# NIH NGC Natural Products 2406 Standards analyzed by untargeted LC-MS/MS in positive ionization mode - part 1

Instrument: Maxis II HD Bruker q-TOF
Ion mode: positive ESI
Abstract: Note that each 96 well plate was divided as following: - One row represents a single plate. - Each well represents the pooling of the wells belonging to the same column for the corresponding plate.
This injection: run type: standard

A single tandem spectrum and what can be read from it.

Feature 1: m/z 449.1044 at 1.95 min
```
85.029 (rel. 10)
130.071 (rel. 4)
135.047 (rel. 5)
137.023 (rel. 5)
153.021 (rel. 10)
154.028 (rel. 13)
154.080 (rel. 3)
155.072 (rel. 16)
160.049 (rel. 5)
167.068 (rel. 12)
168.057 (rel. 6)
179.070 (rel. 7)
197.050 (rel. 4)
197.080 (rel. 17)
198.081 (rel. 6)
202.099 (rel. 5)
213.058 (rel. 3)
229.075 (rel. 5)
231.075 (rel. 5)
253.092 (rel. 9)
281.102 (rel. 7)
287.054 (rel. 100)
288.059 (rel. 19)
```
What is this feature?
The ion is C21H21O11+.
Fragment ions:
- 85.029 C4H5O2+
- 137.023 C7H5O3+
- 155.072 C8H11O3+
- 167.068 C9H11O3+
- 179.070 C10H11O3+
- 197.080 C10H13O4+
- 281.102 C14H17O6+
- 287.054 C15H11O6+
